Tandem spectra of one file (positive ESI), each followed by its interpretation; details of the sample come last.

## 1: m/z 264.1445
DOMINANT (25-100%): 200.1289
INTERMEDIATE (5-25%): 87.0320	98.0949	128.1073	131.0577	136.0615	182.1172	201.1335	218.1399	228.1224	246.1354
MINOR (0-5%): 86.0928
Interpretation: C11H22NO6+; most likely C11H21NO6 as [M+H]+. No structure assigned. Likely class: Carboxylic acids and derivatives. Confidence 0.98. Elutes at 27 s.
Possible structures for C11H21NO6 [M+H]+ (probability): CC(C)CC(NCC(=O)C(O)C(O)CO)C(=O)O, p=0.19; CC(C)CC(NCC1(O)OCC(O)C1O)C(=O)O (in silico), p=0.16; something else, p=0.65
Assigned peaks: 128.1073 C7H14NO+; 136.0615 C4H10NO4+; 182.1172 C10H16NO2+; 200.1289 C10H18NO3+; 218.1399 C10H20NO4+; 228.1224 C11H18NO4+

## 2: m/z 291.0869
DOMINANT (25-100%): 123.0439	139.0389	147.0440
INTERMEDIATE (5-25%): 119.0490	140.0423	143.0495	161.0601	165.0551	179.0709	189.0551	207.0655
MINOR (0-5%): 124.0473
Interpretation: [M+H]+ of epicatechin (C15H14O6); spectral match. C1(c2ccc(O)c(O)c2)Oc2cc(O)cc(O)c2CC1O Ambiguous: 3`,4,4`,5,7-Pentahydroxyflavan (Oc1cc(O)c2c(c1)OC(c1ccc(O)c(O)c1)CC2O) fits too. (Flavonoids). Elutes at 187 s.
Assigned peaks: 119.0490 C8H7O+; 123.0439 C7H7O2+; 139.0389 C7H7O3+; 143.0495 C10H7O+; 147.0440 C9H7O2+; 161.0601 C10H9O2+; 165.0551 C9H9O3+; 179.0709 C10H11O3+; 189.0551 C11H9O3+; 207.0655 C11H11O4+

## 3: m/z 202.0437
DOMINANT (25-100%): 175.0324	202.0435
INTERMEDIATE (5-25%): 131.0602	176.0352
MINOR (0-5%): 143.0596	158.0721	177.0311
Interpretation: [M+H]+, C10H7N3S, c1ccc2[nH]c(-c3cscn3)nc2c1, Thiabendazole [level 2]. Belongs to Benzimidazoles. Elutes at 125 s.
Assigned peaks: 131.0602 C8H7N2+; 143.0596 C9H7N2+; 158.0721 C9H8N3+; 175.0324 C9H7N2S+; 202.0435 precursor

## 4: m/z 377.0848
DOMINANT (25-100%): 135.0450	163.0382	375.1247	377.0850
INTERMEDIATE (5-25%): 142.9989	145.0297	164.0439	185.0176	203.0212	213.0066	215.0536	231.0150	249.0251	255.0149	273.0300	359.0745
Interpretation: Chlorogenic Acid, O=C(C=Cc1ccc(O)c(O)c1)OC1CC(O)(C(=O)O)CC(O)C1O or a close isomer (C16H18O9, [M+Na]+). Confidence 0.97. Elutes at 127 s.
Possible structures for C16H18O9 [M+Na]+ (probability): Chlorogenic Acid, O=C(C=Cc1ccc(O)c(O)c1)OC1CC(O)(C(=O)O)CC(O)C1O, p=0.45; Cryptochlorogenic acid, O=C(C=Cc1ccc(O)c(O)c1)OC1C(O)CC(O)(C(=O)O)CC1O, p=0.13; 1-Caffeoylquinic acid, O=C(C=Cc1ccc(O)c(O)c1)OC1(C(=O)O)CC(O)C(O)C(O)C1, p=0.05; something else, p=0.37
Assigned peaks: 135.0450 C8H7O2+; 163.0382 C9H7O3+; 215.0536 C7H12NaO6+; 249.0251 C8H9O9+; 359.0745 C16H16NaO8+; 377.0850 precursor

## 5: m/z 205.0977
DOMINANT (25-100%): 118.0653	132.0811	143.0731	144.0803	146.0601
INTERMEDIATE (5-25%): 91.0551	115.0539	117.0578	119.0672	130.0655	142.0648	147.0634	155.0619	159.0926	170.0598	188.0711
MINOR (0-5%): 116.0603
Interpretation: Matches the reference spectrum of Tryptophan. Formula C11H12N2O2, ion [M+H]+, structure NC(Cc1c[nH]c2ccccc12)C(=O)O. Class: Indoles and derivatives. Elutes at 56 s.
Assigned peaks: 91.0551 C7H7+; 115.0539 C9H7+; 117.0578 C8H7N+•; 118.0653 C8H8N+ (piece *c1c[nH]c2ccccc12); 130.0655 C9H8N+ indolylmethyl (quinolinium); 132.0811 C9H10N+ (piece *Cc1c[nH]c2ccccc12); 142.0648 C10H8N+; 143.0731 C10H9N+•; 144.0803 C10H10N+; 146.0601 C9H8NO+; 159.0926 C10H11N2+ tryptophan immonium; 170.0598 C11H8NO+; 188.0711 C11H10NO2+

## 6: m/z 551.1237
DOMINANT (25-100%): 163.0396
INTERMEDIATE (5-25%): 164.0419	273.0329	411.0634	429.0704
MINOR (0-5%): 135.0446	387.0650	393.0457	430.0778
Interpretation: Formula only (level 4): ion C27H16FN8O5+; adduct uncertain. Elutes at 136 s.

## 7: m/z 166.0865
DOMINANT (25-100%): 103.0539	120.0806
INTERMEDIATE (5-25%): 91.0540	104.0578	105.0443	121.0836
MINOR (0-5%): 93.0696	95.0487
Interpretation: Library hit: Phenylalanine; C9H11NO2; [M+H]+; NC(Cc1ccccc1)C(=O)O. Belongs to Organic acids and derivatives > Carboxylic acids and derivatives. Elutes at 30 s.
Assigned peaks: 91.0540 C7H7+ benzyl/tropylium; 93.0696 C7H9+ (piece *Cc1ccccc1); 95.0487 C6H7O+; 103.0539 C8H7+; 120.0806 C8H10N+ phenylalanine immonium

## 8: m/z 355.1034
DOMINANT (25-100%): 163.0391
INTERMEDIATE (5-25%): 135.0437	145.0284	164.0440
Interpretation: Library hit: Chlorogenic Acid; C16H18O9; [M+H]+; C1(O)(C(=O)O)CC(O)C(O)C(OC(=O)C=Cc2ccc(O)c(O)c2)C1. The spectrum does not separate it from Cryptochlorogenic acid (O=C(C=Cc1ccc(O)c(O)c1)OC1C(O)CC(O)(C(=O)O)CC1O). (Organooxygen compounds). Elutes at 184 s.
Assigned peaks: 135.0437 C8H7O2+; 145.0284 C9H5O2+; 163.0391 C9H7O3+

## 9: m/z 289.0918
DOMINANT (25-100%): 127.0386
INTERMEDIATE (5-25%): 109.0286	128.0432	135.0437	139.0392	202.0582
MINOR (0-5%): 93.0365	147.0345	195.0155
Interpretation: The ion is C12H17O8+. Likely class: Organooxygen compounds. Confidence 1.00. Elutes at 34 s.
Assigned peaks: 109.0286 C6H5O2+; 127.0386 C6H7O3+; 135.0437 C8H7O2+; 139.0392 C7H7O3+

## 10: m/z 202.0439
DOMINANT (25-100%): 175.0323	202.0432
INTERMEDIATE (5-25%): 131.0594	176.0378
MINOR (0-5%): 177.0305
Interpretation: Level 2: Thiabendazole | C10H7N3S | [M+H]+ | c1ccc2[nH]c(-c3cscn3)nc2c1 Isomers are not excluded. Compound class: Benzimidazoles. Elutes at 162 s.
Assigned peaks: 175.0323 C9H7N2S+; 202.0432 precursor

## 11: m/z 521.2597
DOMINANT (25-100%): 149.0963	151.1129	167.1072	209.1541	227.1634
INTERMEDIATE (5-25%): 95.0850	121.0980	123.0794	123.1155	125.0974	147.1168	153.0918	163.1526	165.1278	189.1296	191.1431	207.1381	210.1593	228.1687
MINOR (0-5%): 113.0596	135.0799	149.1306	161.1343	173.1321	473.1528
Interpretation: C24H41O12+; most likely C24H40O12 as [M+H]+. No structure assigned. Likely class: Fatty Acyls. Confidence 0.94. Elutes at 204 s.
Possible structures for C24H40O12 [M+H]+ (probability): CC1=CC(=O)CC(C)(C)C1(O)CCC(C)OC1OC(COC2OC(CO)C(O)C2O)C(O)C(O)C1O, p=0.20; CC(C=CC1(O)C(C)CC(=O)CC1(C)C)OC1OC(COC2OCC(O)C(O)C2O)C(O)C(O)C1O, p=0.05; 7,8-Dihydrovomifoliol 9-[apiosyl-(1->6)-glucoside], CC1=CC(=O)CC(C)(C)C1(O)CCC(C)OC1OC(COC2OCC(O)(CO)C2O)C(O)C(O)C1O, p=0.03; something else, p=0.72
Assigned peaks: 95.0850 C7H11+; 113.0596 C6H9O2+; 135.0799 C9H11O+; 147.1168 C11H15+; 149.0963 C10H13O+; 153.0918 C9H13O2+; 165.1278 C11H17O+; 167.1072 C10H15O2+; 173.1321 C13H17+; 191.1431 C13H19O+; 207.1381 C13H19O2+; 209.1541 C13H21O2+

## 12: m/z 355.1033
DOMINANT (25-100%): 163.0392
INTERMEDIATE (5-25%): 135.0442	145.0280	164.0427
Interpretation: [M+H]+, C16H18O9, C(=CC(=O)OC1CC(O)(C(=O)O)CC(O)C1O)c1ccc(O)c(O)c1, Chlorogenic Acid [level 2] Ambiguous: Cryptochlorogenic acid (O=C(C=Cc1ccc(O)c(O)c1)OC1C(O)CC(O)(C(=O)O)CC1O) fits too. Class: Organic oxygen compounds > Organooxygen compounds. Elutes at 127 s.
Assigned peaks: 135.0442 C8H7O2+; 145.0280 C9H5O2+; 163.0392 C9H7O3+

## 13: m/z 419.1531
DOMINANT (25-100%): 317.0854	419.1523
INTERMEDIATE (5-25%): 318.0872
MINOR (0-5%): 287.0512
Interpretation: C16H28NaO11+; most likely C16H28O11 as [M+Na]+. No structure assigned. Likely class: Fatty Acyls. Confidence 0.99. Elutes at 152 s.
Possible structures for C16H28O11 [M+Na]+ (probability): CCC(C)C(=O)OC1OC(COC2OCC(O)C(O)C2O)C(O)C(O)C1O, p=0.14; 1-(3-Methylbutanoyl)-6-apiosylglucose, CC(C)CC(=O)OC1OC(COC2OCC(O)(CO)C2O)C(O)C(O)C1O, p=0.06; something else, p=0.80
Assigned peaks: 317.0854 C11H18NaO9+; 419.1523 precursor

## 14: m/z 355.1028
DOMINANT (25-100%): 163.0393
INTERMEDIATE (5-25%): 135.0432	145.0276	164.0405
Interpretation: Ion formula probably C16H19O9+. This ion alone may not settle the call. Confidence 0.87. Elutes at 125 s.
Assigned peaks: 135.0432 C8H7O2+; 145.0276 C9H5O2+; 163.0393 C9H7O3+

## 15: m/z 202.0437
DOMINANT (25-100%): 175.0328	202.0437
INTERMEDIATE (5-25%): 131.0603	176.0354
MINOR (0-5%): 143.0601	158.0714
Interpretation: Level 2: Thiabendazole | C10H7N3S | [M+H]+ | c1ccc2[nH]c(-c3cscn3)nc2c1. Compound class: Benzimidazoles. Elutes at 126 s.
Assigned peaks: 131.0603 C8H7N2+; 143.0601 C9H7N2+; 158.0714 C9H8N3+; 175.0328 C9H7N2S+; 202.0437 precursor

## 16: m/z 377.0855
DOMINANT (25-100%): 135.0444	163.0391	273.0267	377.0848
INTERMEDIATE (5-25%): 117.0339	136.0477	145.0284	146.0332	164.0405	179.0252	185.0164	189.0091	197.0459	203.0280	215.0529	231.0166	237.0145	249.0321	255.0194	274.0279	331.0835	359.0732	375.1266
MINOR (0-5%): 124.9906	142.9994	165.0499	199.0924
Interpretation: Chlorogenic Acid, O=C(C=Cc1ccc(O)c(O)c1)OC1CC(O)(C(=O)O)CC(O)C1O or a close isomer (C16H18O9, [M+Na]+). Confidence 0.97. Elutes at 130 s.
Possible structures for C16H18O9 [M+Na]+ (probability): Chlorogenic Acid, O=C(C=Cc1ccc(O)c(O)c1)OC1CC(O)(C(=O)O)CC(O)C1O, p=0.45; Cryptochlorogenic acid, O=C(C=Cc1ccc(O)c(O)c1)OC1C(O)CC(O)(C(=O)O)CC1O, p=0.13; 1-Caffeoylquinic acid, O=C(C=Cc1ccc(O)c(O)c1)OC1(C(=O)O)CC(O)C(O)C(O)C1, p=0.05; something else, p=0.37
Assigned peaks: 117.0339 C8H5O+; 135.0444 C8H7O2+; 145.0284 C9H5O2+; 163.0391 C9H7O3+; 215.0529 C7H12NaO6+; 359.0732 C16H16NaO8+; 377.0848 precursor

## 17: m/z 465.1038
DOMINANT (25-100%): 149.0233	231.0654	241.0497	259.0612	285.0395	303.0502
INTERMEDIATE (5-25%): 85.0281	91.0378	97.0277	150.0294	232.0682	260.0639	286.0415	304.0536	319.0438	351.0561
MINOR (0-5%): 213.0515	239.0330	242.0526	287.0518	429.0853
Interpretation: Ion formula probably C21H21O12+. Confidence 0.82. Elutes at 211 s.
Assigned peaks: 85.0281 C4H5O2+; 97.0277 C5H5O2+; 149.0233 C8H5O3+; 231.0654 C13H11O4+; 241.0497 C14H9O4+; 259.0612 C14H11O5+; 285.0395 C15H9O6+; 303.0502 C15H11O7+; 351.0561 C12H15O12+

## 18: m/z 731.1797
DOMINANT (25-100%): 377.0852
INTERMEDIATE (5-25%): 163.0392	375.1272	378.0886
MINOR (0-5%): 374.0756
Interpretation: The ion is C32H36NaO18+. Likely class: Organooxygen compounds. Confidence 1.00. Elutes at 131 s.
Assigned peaks: 163.0392 C9H7O3+; 375.1272 C14H24NaO10+; 377.0852 C16H18NaO9+

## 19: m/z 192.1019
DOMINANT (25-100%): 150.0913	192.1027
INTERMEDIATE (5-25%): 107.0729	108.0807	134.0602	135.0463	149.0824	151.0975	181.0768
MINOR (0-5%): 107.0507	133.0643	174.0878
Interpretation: The ion is C11H14NO2+. Likely class: Pyridines and derivatives. Confidence 1.00. Elutes at 163 s.
Assigned peaks: 107.0729 C7H9N+•; 108.0807 C7H10N+; 133.0643 C9H9O+; 134.0602 C8H8NO+; 150.0913 C9H12NO+; 192.1027 precursor

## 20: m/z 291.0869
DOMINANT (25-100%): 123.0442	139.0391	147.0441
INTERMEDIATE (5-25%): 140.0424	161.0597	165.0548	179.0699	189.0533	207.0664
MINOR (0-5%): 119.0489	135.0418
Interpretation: Putatively epicatechin (C15H14O6, [M+H]+): Oc1cc(O)c2c(c1)OC(c1ccc(O)c(O)c1)C(O)C2 Could also be 3`,4,4`,5,7-Pentahydroxyflavan (Oc1cc(O)c2c(c1)OC(c1ccc(O)c(O)c1)CC2O). Belongs to Phenylpropanoids and polyketides > Flavonoids. Elutes at 110 s.
Assigned peaks: 119.0489 C8H7O+; 123.0442 C7H7O2+; 139.0391 C7H7O3+; 147.0441 C9H7O2+; 161.0597 C10H9O2+; 165.0548 C9H9O3+; 179.0699 C10H11O3+; 207.0664 C11H11O4+

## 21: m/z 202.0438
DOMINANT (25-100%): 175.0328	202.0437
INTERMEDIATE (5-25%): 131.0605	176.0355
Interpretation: Thiabendazole, C10H7N3S, [M+H]+, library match (level 2). SMILES c1ccc2[nH]c(-c3cscn3)nc2c1. Belongs to Organoheterocyclic compounds > Benzimidazoles. Elutes at 130 s.
Assigned peaks: 131.0605 C8H7N2+; 175.0328 C9H7N2S+; 202.0437 precursor

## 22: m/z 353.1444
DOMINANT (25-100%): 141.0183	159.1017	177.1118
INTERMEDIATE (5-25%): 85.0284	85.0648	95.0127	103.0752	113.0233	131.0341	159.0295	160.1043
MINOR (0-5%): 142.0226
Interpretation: C14H25O10+; most likely C14H24O10 as [M+H]+. No structure assigned. Confidence 0.98. Elutes at 176 s.
Assigned peaks: 85.0284 C4H5O2+; 85.0648 C5H9O+; 95.0127 C5H3O2+; 103.0752 C5H11O2+; 113.0233 C5H5O3+; 131.0341 C5H7O4+; 141.0183 C6H5O4+; 159.0295 C6H7O5+; 159.1017 C8H15O3+; 177.1118 C8H17O4+

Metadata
Source given for the study: food metagenome
MS platform: maXis
Method: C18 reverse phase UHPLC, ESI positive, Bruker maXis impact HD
Food category: food_source_plant
Extract: ethanol-water (19:1)
Setting: solid material, frozen
Material: Apple_raw
Project: GFOP - Food - Beverage - Data set 1
Tags: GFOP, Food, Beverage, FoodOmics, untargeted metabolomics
